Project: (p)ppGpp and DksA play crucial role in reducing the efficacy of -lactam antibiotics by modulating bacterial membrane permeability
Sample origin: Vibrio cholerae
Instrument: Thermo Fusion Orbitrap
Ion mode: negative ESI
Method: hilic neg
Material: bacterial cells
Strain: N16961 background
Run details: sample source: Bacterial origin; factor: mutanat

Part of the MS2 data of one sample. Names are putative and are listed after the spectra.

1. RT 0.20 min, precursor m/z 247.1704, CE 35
'247.1702': 100 [C16H23O2- precursor]
'175.0756': 34 [C11H11O2- (C5H12 lost)]
'176.0838': 15 [C11H12O2-•]
'61.9880': 10
2. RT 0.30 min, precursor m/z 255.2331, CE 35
'255.2326': 100 [C16H31O2- precursor]
'59.0135': 45 [C2H3O2- (C14H28 lost)]
'219.8452': 8
'162.8427': 2
'60.8889': 2
'56.0169': 2
'51.0336': 2
3. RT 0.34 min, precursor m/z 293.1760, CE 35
'221.1543': 100 [C14H21O2- (C3H4O2 lost)]
'236.1049': 74 [C13H16O4-•]
'220.1463': 59 [C14H20O2-•]
'110.8983': 23
'205.1226': 18 [C13H17O2- (C4H8O2 lost)]
'65.9176': 15
'71.0322': 14
'102.9175': 13
4. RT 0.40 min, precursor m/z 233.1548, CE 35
'233.1545': 100 [C15H21O2- precursor]
'59.0135': 91 [C2H3O2- (C13H18 lost)]
'154.9468': 27
'162.0679': 12 [C10H10O2-•]
'130.1197': 11
'205.1587': 11 [C14H21O- (CO lost)]
'124.0012': 10
'58.9201': 10
5. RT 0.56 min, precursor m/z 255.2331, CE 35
'255.2325': 100 [C16H31O2- precursor]
'59.0135': 38 [C2H3O2- (C14H28 lost)]
'219.8446': 4
'158.8991': 2
'54.8994': 2
'113.0692': 2
'55.9869': 2
'62.9207': 2
6. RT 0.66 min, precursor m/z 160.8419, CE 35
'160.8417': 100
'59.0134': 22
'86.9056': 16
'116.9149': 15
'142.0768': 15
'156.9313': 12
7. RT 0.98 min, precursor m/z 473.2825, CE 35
'473.2819': 100 [C28H42O4P- precursor]
'205.1593': 8 [C14H21O-]
'457.2512': 3
'267.1154': 1 [C14H20O3P-]
'458.2581': 1 [C27H39O4P-•]
'59.0135': 1
'371.0410': 1
'143.9876': 1
'463.1320': 1
'336.3468': 1
8. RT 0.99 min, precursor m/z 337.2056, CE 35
'337.2052': 100 [C16H33O5S- precursor]
'96.9596': 58 [HO4S-]
'293.2846': 38
'183.0111': 9
'205.1597': 8 [C14H21O- (C2H12O4S lost)]
'79.9569': 7
'330.2060': 6
'57.8902': 6
9. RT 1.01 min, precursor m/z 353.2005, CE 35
'255.2325': 100 [C16H31O2- (H2O4S lost)]
'308.3037': 70
'353.1984': 57 [C16H33O6S- precursor]
'96.9596': 37 [HO4S-]
'309.3071': 29
'59.0134': 12 [C2H3O2-]
'307.2997': 7
'256.2355': 5
10. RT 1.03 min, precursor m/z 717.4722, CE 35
'253.2170': 100 [C16H29O2-]
'717.4702': 27 [C38H70O10P- precursor]
'152.9954': 7 [C3H6O5P-]
11. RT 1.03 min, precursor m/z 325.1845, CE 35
'325.1837': 100 [C18H29O3S- precursor]
'183.0117': 41 [C8H7O3S- (C10H22 lost)]
'227.2012': 13 [C14H27O2- (C4H2OS lost)]
'184.0199': 6 [C8H8O3S-•]
'280.2721': 3
'197.0274': 3 [C9H9O3S- (C9H20 lost)]
'59.0135': 2 [C2H3O2-]
'279.2328': 2
'281.2480': 2
12. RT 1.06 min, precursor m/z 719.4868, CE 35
'253.2172': 100 [C16H29O2-]
'719.4860': 40 [C38H72O10P- precursor]
'255.2327': 38 [C16H31O2-]
'152.9955': 9 [C3H6O5P-]

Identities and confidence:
1 (247.1704): Composition C16H23O2-; not identified further.
2 (255.2331): Composition C16H31O2-; not identified further. Confidence 0.93.
Structure candidates for C16H32O2 [M-H]-, most likely first: tetradecan-2-yl acetate, CCCCCCCCCCCCC(C)OC(C)=O (0.07); Tetradecyl acetate, CCCCCCCCCCCCCCOC(C)=O (0.04); tetradecan-7-yl acetate, CCCCCCCC(CCCCCC)OC(C)=O (0.03); something else (0.86)
3 (293.1760): Composition C17H25O4-; not identified further.
4 (233.1548): C15H21O2-; most likely C15H22O2 as [M-H]-. No structure assigned.
Structure candidates for C15H22O2 [M-H]-, most likely first: Cinnamolide, CC1(C)CCCC2(C)C3COC(=O)C3=CCC12 (0.05); Marasmene, CC1(C)CCCC23COC4OCC(=CCC12)C43 (0.05); Antrocin, C=C1CCC2C(C)(C)CCCC23C(=O)OCC13 (0.04); Prehelminthosporolactone, C=C1C2C(=O)OCC3C2C(C(C)C)CCC13C (0.03); something else (0.83)
5 (255.2331): Composition C16H31O2-; not identified further.
Structure candidates for C16H32O2 [M-H]-, most likely first: tetradecan-2-yl acetate, CCCCCCCCCCCCC(C)OC(C)=O (0.07); Tetradecyl acetate, CCCCCCCCCCCCCCOC(C)=O (0.04); tetradecan-6-yl acetate, CCCCCCCCC(CCCCC)OC(C)=O (0.04); something else (0.85)
6 (160.8419): No annotation.
7 (473.2825): C28H42O4P-; most likely C28H43O4P as [M-H]-. No structure assigned. Confidence 0.95.
Structure candidates for C28H43O4P [M-H]-, most likely first: bis(2,4-ditert-butylphenyl) hydrogen phosphate, CC(C)(C)c1ccc(OP(=O)(O)Oc2ccc(C(C)(C)C)cc2C(C)(C)C)c(C(C)(C)C)c1 (0.44); bis(3,5-ditert-butyl-4-hydroxyphenyl)phosphinic acid, CC(C)(C)c1cc(P(=O)(O)c2cc(C(C)(C)C)c(O)c(C(C)(C)C)c2)cc(C(C)(C)C)c1O (0.11); bis(3,5-ditert-butylphenyl) hydrogen phosphate, CC(C)(C)c1cc(OP(=O)(O)Oc2cc(C(C)(C)C)cc(C(C)(C)C)c2)cc(C(C)(C)C)c1 (0.04); something else (0.41)
8 (337.2056): Composition C16H33O5S-; not identified further. Another ion of the same compound would help confirm this. Confidence 0.97.
9 (353.2005): Composition C16H33O6S-; not identified further. Another ion of the same compound would help confirm this. Confidence 0.98.
10 (717.4722): PG 16:1_16:1, C38H71O10P, [M-H]-; phosphatidylglycerol (or its isomer BMP) by its class-specific fragments.
11 (325.1845): C18H29O3S-; most likely C18H30O3S as [M-H]-. No structure assigned. Class: Benzene and substituted derivatives.
Structure candidates for C18H30O3S [M-H]-, most likely first: 4-dodecan-3-ylbenzenesulfonic acid, CCCCCCCCCC(CC)c1ccc(S(=O)(=O)O)cc1 (0.11); 4-dodecan-2-ylbenzenesulfonic acid, CCCCCCCCCCC(C)c1ccc(S(=O)(=O)O)cc1 (0.05); 4-dodecan-6-ylbenzenesulfonic acid, CCCCCCC(CCCCC)c1ccc(S(=O)(=O)O)cc1 (0.04); Dodecylbenzenesulfonic acid, CCCCCCCCCCCCc1ccc(S(=O)(=O)O)cc1 (0.04); something else (0.76)
12 (719.4868): [M-H]- of PG 16:0_16:1, C38H73O10P (rule-based lipid annotation). Double-bond positions are not determined.
